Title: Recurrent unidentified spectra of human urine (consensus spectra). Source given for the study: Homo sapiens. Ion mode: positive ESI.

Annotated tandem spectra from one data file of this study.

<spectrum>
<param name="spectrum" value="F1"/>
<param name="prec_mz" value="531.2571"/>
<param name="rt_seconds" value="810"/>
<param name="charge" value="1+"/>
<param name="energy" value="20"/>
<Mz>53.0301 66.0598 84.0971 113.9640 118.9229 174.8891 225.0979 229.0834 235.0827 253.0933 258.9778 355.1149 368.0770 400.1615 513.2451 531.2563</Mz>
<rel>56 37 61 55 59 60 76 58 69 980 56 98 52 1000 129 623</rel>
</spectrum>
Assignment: Likely formula C25H34N6O7 ([M+H]+, ion C25H35N6O7+). Likely class: Polypeptides. Confidence 0.97.
Peak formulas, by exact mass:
  531.2563 C25H35N6O7+ precursor
  513.2451 C25H33N6O6+ (H2O lost)
  400.1615 C19H22N5O5+
  355.1149 C16H15N6O4+
  253.0933 C10H13N4O4+
  235.0827 C10H11N4O3+
  229.0834 C10H9N6O+
Structure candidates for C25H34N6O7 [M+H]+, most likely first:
  CC(C)CC(NC(=O)C(Cc1ccccc1)NC(=O)C(Cc1cnc[nH]1)NC(=O)C(N)CC(=O)O)C(=O)O (in silico) (0.10)
  CCC(C)C(NC(=O)C(Cc1ccccc1)NC(=O)C(Cc1cnc[nH]1)NC(=O)C(N)CC(=O)O)C(=O)O (in silico) (0.06)
  none of these (0.84)

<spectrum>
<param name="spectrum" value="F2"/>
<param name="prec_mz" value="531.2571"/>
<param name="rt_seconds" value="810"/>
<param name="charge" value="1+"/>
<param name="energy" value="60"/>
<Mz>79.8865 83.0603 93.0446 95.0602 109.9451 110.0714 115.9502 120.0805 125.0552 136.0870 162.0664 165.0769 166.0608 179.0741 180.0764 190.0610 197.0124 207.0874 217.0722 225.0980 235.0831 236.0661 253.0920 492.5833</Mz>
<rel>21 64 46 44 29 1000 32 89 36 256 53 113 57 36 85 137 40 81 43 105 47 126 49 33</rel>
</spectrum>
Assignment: Likely formula C25H34N6O7 ([M+H]+, ion C25H35N6O7+). Likely class: Polypeptides. Confidence 0.99.
Peak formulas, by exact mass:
  236.0661 C10H10N3O4+
  235.0831 C10H11N4O3+
  217.0722 C10H9N4O2+
  190.0610 C9H8N3O2+
  180.0764 C8H10N3O2+
  166.0608 C7H8N3O2+
  162.0664 C8H8N3O+
  136.0870 C7H10N3+
  120.0805 C8H10N+
  110.0714 C5H8N3+
  95.0602 C5H7N2+
  93.0446 C5H5N2+
  83.0603 C4H7N2+

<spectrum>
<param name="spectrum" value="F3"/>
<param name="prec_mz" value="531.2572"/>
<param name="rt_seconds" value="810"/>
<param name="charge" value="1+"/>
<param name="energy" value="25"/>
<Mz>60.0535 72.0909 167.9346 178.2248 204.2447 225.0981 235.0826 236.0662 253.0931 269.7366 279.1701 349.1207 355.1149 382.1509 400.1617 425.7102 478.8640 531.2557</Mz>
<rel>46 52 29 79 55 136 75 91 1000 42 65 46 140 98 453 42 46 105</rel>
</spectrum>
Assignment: Likely formula C25H34N6O7 ([M+H]+, ion C25H35N6O7+). Likely class: Polypeptides. Confidence 0.96.
Peak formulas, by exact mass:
  531.2557 C25H35N6O7+ precursor
  400.1617 C19H22N5O5+
  382.1509 C19H20N5O4+
  355.1149 C16H15N6O4+
  279.1701 C15H23N2O3+
  253.0931 C10H13N4O4+
  236.0662 C10H10N3O4+
Structure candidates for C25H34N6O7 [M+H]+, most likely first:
  CC(C)CC(NC(=O)C(Cc1ccccc1)NC(=O)C(Cc1cnc[nH]1)NC(=O)C(N)CC(=O)O)C(=O)O (in silico) (0.10)
  CCC(C)C(NC(=O)C(Cc1ccccc1)NC(=O)C(Cc1cnc[nH]1)NC(=O)C(N)CC(=O)O)C(=O)O (in silico) (0.06)
  none of these (0.84)

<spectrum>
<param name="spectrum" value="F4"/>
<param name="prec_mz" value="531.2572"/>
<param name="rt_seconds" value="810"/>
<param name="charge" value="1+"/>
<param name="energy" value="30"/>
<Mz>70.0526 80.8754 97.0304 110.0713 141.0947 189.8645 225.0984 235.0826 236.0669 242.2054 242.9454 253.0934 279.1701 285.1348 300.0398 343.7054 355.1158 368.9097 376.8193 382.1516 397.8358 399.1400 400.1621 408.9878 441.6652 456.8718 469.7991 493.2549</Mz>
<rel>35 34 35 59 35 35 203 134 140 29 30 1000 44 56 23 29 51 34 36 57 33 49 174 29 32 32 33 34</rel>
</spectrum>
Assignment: Likely formula C25H34N6O7 ([M+H]+, ion C25H35N6O7+). Likely class: Polypeptides. Confidence 0.92.
Peak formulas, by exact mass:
  400.1621 C19H22N5O5+
  382.1516 C19H20N5O4+
  355.1158 C16H15N6O4+
  285.1348 C15H17N4O2+
  279.1701 C15H23N2O3+
  253.0934 C10H13N4O4+
  236.0669 C10H10N3O4+
  225.0984 C9H13N4O3+
  110.0713 C5H8N3+
Structure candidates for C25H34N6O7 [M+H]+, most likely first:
  CC(C)CC(NC(=O)C(Cc1ccccc1)NC(=O)C(Cc1cnc[nH]1)NC(=O)C(N)CC(=O)O)C(=O)O (in silico) (0.10)
  CCC(C)C(NC(=O)C(Cc1ccccc1)NC(=O)C(Cc1cnc[nH]1)NC(=O)C(N)CC(=O)O)C(=O)O (in silico) (0.06)
  none of these (0.84)

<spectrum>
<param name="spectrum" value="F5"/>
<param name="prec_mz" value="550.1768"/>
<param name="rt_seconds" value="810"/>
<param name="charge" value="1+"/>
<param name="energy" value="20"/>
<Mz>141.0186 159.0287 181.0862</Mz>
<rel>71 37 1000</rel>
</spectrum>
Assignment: Likely formula C22H28O15 ([M+NH4]+, ion C22H32NO15+). Confidence 0.97.
Peak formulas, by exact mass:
  181.0862 C10H13O3+
  141.0186 C6H5O4+

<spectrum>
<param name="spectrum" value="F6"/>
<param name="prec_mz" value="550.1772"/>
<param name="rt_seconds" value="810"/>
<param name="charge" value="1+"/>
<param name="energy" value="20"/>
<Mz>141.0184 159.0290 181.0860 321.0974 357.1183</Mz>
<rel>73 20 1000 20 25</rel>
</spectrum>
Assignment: Likely formula C22H28O15 ([M+NH4]+, ion C22H32NO15+). Confidence 0.98.
Peak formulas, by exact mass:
  181.0860 C10H13O3+
  141.0184 C6H5O4+

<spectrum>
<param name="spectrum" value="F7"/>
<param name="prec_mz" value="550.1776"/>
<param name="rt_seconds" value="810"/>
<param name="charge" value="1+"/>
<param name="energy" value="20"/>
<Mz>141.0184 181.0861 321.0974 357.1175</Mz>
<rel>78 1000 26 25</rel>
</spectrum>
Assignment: Likely formula C22H28O15 ([M+NH4]+, ion C22H32NO15+). Confidence 0.98.
Peak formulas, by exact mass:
  181.0861 C10H13O3+
  141.0184 C6H5O4+

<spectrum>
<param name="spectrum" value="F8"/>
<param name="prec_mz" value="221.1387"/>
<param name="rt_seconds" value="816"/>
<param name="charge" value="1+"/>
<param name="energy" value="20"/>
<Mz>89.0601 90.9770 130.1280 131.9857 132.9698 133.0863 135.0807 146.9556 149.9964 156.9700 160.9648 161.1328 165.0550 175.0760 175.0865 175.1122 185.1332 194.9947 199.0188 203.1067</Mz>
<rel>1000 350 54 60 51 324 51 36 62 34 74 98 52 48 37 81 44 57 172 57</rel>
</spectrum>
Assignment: Likely formula C10H20O5 ([M+H]+, ion C10H21O5+). Confidence 0.93.
Peak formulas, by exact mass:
  135.0807 C9H11O+ (CH10O4 lost)
  133.0863 C6H13O3+ (C4H8O2 lost)
  89.0601 C4H9O2+
Structure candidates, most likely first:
  15-Crown-5, C1COCCOCCOCCOCCO1 as [M+H]+ (0.50)
  pentaethylene glycol, OCCOCCOCCOCCOCCO as [M+H-H2O]+ (0.14)
  none of these (0.36)

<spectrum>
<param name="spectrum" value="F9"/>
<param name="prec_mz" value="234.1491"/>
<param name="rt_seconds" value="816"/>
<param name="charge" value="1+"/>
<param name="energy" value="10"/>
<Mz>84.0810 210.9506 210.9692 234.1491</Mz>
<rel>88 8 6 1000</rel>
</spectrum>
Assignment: The ion is C14H20NO2+. Confidence 1.00.
Peak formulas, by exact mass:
  234.1491 C14H20NO2+ precursor
  84.0810 C5H10N+

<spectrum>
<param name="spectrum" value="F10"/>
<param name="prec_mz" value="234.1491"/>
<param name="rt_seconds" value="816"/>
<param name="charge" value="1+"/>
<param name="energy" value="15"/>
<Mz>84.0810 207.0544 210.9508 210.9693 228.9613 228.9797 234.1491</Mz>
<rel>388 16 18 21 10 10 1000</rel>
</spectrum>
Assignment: The ion is C14H20NO2+. Confidence 1.00.
Peak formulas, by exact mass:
  234.1491 C14H20NO2+ precursor
  84.0810 C5H10N+

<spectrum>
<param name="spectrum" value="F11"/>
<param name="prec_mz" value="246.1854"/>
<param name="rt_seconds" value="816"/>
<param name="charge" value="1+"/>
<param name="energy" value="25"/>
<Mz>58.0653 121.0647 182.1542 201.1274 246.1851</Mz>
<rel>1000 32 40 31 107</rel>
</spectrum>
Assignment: The ion is C16H24NO+. Confidence 0.98.
Peak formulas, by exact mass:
  246.1851 C16H24NO+ precursor
  182.1542 C11H20NO+ (C5H4 lost)
  58.0653 C3H8N+

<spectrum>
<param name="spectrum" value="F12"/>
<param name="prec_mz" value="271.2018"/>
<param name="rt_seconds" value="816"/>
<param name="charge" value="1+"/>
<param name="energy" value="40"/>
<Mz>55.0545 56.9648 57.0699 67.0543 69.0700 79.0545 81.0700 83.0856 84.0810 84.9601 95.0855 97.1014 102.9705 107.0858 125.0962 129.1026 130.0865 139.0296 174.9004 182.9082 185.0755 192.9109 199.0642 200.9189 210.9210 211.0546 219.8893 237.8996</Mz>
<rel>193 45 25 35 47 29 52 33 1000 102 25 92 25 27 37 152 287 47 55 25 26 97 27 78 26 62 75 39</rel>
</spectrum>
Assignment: Likely formula C14H26N2O3 ([M+H]+, ion C14H27N2O3+). Likely class: Carboxylic acids and derivatives. Confidence 0.92.
Peak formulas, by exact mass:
  130.0865 C6H12NO2+
  129.1026 C6H13N2O+
  97.1014 C7H13+
  84.0810 C5H10N+
  81.0700 C6H9+
  69.0700 C5H9+
  55.0545 C4H7+

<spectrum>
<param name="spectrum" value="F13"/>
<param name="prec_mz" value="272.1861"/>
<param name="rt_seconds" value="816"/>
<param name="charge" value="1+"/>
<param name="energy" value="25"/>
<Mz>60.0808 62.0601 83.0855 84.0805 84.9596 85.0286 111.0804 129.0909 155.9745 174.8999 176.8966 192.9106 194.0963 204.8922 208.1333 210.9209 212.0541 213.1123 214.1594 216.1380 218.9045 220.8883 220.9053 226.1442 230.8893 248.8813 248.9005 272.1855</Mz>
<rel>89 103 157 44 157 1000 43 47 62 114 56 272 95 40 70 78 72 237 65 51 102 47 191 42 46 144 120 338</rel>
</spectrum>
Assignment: Level 3: CAR 7:1 | C14H25NO4 | [M+H]+. The chain is known only by its carbons and double bonds.
Peak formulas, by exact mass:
  272.1855 C14H26NO4+ precursor
  226.1442 C12H20NO3+ (C2H6O lost)
  213.1123 C11H17O4+ (C3H9N lost)
  208.1333 C12H18NO2+ (C2H8O2 lost)
  129.0909 C7H13O2+
  111.0804 C7H11O+
  85.0286 C4H5O2+
  84.0805 C5H10N+
  83.0855 C6H11+
  62.0601 C2H8NO+
  60.0808 C3H10N+

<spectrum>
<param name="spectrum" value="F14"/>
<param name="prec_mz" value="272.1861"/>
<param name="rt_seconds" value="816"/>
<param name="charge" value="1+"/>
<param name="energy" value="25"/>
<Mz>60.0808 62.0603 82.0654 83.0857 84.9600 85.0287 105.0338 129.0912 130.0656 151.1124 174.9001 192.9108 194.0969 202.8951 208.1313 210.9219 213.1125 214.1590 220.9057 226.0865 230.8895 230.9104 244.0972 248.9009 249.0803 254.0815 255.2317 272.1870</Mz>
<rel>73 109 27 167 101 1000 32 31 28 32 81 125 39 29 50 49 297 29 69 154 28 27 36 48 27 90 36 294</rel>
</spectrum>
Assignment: CAR 7:1, C14H25NO4, [M+H]+; acylcarnitine by its class-specific fragments.
Peak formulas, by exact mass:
  272.1870 C14H26NO4+ precursor
  213.1125 C11H17O4+ (C3H9N lost)
  85.0287 C4H5O2+
  83.0857 C6H11+
  62.0603 C2H8NO+
  60.0808 C3H10N+

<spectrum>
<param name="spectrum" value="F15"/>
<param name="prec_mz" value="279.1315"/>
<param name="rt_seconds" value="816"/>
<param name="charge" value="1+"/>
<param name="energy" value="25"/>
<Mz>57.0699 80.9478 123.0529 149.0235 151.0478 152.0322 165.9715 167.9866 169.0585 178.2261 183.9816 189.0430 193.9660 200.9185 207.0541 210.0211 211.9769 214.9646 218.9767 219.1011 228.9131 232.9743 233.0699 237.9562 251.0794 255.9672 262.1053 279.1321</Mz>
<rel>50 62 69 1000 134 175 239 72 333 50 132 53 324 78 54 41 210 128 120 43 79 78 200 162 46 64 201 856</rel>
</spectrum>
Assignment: Likely formula C12H20N2O4 ([M+Na]+, ion C12H20N2NaO4+). Confidence 0.98.
Peak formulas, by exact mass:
  279.1321 C12H20N2NaO4+ precursor
  262.1053 C12H17NNaO4+ (NH3 lost)
  169.0585 C5H10N2NaO3+
  152.0322 C5H7NNaO3+
  151.0478 C5H8N2NaO2+
  149.0235 C8H5O3+
  123.0529 C4H8N2NaO+
  57.0699 C4H9+

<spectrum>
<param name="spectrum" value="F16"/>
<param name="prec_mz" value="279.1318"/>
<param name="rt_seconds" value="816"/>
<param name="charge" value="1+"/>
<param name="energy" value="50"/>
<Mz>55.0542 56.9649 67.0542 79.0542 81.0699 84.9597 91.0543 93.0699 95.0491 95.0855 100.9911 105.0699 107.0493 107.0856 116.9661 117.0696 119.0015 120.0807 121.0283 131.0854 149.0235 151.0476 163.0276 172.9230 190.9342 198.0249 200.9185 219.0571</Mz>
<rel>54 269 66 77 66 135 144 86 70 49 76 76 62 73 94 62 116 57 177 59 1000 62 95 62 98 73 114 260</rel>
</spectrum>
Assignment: Likely formula C12H20N2O4 ([M+Na]+, ion C12H20N2NaO4+). Likely class: Carboxylic acids and derivatives. Confidence 0.95.
Peak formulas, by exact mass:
  151.0476 C5H8N2NaO2+
  149.0235 C8H5O3+
  131.0854 C10H11+
  121.0283 C7H5O2+
  120.0807 C8H10N+
  117.0696 C9H9+
  107.0856 C8H11+
  107.0493 C7H7O+
  105.0699 C8H9+
  95.0855 C7H11+
  95.0491 C6H7O+
  93.0699 C7H9+
  91.0543 C7H7+
  81.0699 C6H9+
  79.0542 C6H7+
  67.0542 C5H7+
  55.0542 C4H7+

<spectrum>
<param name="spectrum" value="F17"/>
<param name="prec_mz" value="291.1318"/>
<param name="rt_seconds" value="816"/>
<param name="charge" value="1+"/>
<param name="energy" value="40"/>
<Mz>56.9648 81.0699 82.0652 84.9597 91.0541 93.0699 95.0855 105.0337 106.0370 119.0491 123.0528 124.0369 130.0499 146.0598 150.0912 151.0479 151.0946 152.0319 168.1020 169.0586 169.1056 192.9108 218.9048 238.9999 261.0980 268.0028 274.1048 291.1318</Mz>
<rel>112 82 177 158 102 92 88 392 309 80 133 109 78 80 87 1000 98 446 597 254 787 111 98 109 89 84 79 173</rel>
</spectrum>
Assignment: Likely formula C13H20N2O4 ([M+Na]+, ion C13H20N2NaO4+). Likely class: Carboxylic acids and derivatives. Confidence 0.98.
Peak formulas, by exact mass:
  291.1318 C13H20N2NaO4+ precursor
  274.1048 C13H17NNaO4+ (NH3 lost)
  169.0586 C5H10N2NaO3+
  168.1020 C9H14NO2+
  152.0319 C5H7NNaO3+
  151.0479 C5H8N2NaO2+
  150.0912 C9H12NO+
  146.0598 C9H8NO+
  130.0499 C5H8NO3+
  124.0369 C4H7NNaO2+
  123.0528 C4H8N2NaO+
  119.0491 C8H7O+
  105.0337 C7H5O+
  95.0855 C7H11+
  93.0699 C7H9+
  91.0541 C7H7+
  82.0652 C5H8N+
  81.0699 C6H9+

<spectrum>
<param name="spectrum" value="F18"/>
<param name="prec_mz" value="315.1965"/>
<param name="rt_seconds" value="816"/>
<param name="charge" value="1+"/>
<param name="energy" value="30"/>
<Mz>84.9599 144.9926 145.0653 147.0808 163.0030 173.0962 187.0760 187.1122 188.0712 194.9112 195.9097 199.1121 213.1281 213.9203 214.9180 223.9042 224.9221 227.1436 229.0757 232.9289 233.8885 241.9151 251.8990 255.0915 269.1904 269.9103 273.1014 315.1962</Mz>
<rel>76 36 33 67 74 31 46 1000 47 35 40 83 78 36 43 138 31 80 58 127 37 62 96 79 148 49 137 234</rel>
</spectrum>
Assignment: Likely formula C20H26O3 ([M+H]+, ion C20H27O3+). Confidence 0.93.
Peak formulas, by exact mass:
  315.1962 C20H27O3+ precursor
  269.1904 C19H25O+ (CH2O2 lost)
  227.1436 C16H19O+ (C4H8O2 lost)
  213.1281 C15H17O+
  199.1121 C14H15O+
  187.1122 C13H15O+
  187.0760 C12H11O2+
  147.0808 C10H11O+
Structure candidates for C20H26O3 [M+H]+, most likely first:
  CC(C)c1ccc2c(c1)C(=O)CC1C(C)(C(=O)O)CCCC21C (0.34)
  CC(C)c1ccc2c(c1)C(=O)CC1C(C)(OC=O)CCCC21C (0.04)
  none of these (0.62)

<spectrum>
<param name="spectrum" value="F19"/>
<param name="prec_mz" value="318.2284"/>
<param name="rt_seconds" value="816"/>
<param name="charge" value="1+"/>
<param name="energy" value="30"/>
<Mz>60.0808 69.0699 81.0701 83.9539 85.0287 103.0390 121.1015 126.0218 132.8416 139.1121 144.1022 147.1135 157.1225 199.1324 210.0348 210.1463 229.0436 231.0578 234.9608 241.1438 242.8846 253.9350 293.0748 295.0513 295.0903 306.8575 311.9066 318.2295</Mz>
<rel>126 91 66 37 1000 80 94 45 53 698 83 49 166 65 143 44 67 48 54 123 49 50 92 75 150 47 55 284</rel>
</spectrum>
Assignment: Fragments are those of a acylcarnitine. Mass fits CAR 9:0;O, C16H31NO5, as [M+H]+.
Peak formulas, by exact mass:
  318.2295 C16H32NO5+ precursor
  241.1438 C13H21O4+ (C3H11NO lost)
  199.1324 C11H19O3+
  157.1225 C9H17O2+
  144.1022 C7H14NO2+
  139.1121 C9H15O+
  121.1015 C9H13+
  103.0390 C4H7O3+
  85.0287 C4H5O2+
  81.0701 C6H9+
  69.0699 C5H9+
  60.0808 C3H10N+

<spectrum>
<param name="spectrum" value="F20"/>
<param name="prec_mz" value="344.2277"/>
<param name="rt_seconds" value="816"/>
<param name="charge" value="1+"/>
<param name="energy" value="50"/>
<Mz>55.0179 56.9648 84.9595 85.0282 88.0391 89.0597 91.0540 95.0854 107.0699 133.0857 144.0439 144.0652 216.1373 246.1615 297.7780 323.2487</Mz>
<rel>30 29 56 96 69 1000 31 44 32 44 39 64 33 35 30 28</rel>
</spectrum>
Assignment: C14H30O8, seen as [M+NH4]+; assigned to heptaethylene glycol, OCCOCCOCCOCCOCCOCCOCCO. Likely class: Organooxygen compounds. Confidence 0.92.
Peak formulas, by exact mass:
  133.0857 C6H13O3+
  95.0854 C7H11+
  89.0597 C4H9O2+
  85.0282 C4H5O2+
Structure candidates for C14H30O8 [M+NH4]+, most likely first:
  heptaethylene glycol, OCCOCCOCCOCCOCCOCCOCCO (0.92)
  none of these (0.08)

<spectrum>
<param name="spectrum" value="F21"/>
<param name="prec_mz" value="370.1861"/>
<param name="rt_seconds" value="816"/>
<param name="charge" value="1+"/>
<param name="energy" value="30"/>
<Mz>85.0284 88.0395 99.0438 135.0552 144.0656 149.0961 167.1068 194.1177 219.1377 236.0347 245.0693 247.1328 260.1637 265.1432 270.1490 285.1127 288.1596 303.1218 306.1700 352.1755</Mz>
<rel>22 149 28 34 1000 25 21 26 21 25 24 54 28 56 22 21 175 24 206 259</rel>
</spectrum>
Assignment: Likely formula C18H27NO7 ([M+H]+, ion C18H28NO7+). Confidence 0.84.
Peak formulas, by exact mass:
  352.1755 C18H26NO6+ (H2O lost)
  306.1700 C17H24NO4+ (CH2O2 + H2O lost)
  288.1596 C17H22NO3+ (CH6O4 lost)
  265.1432 C15H21O4+
  247.1328 C15H19O3+
  144.0656 C6H10NO3+
  88.0395 C3H6NO2+

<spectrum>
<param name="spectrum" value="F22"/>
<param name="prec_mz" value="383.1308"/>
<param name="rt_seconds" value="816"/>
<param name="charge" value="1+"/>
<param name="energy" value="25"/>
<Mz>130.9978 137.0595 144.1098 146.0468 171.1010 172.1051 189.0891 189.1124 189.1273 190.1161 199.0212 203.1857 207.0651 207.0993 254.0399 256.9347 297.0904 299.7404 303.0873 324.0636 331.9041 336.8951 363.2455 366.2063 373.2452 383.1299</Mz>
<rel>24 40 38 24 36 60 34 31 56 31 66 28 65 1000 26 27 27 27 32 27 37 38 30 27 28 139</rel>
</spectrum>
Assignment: Likely formula C16H24O9 ([M+Na]+, ion C16H24NaO9+). Confidence 0.94.
Peak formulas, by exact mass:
  383.1299 C16H24NaO9+ precursor
  207.0993 C10H16NaO3+
  207.0651 C11H11O4+
  199.0212 C6H8NaO6+
  189.1273 C13H17O+
Structure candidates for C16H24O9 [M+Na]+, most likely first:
  CC(=CC1C(C(=O)OC2OC(C(=O)O)C(O)C(O)C2O)C1(C)C)CO (0.11)
  none of these (0.89)
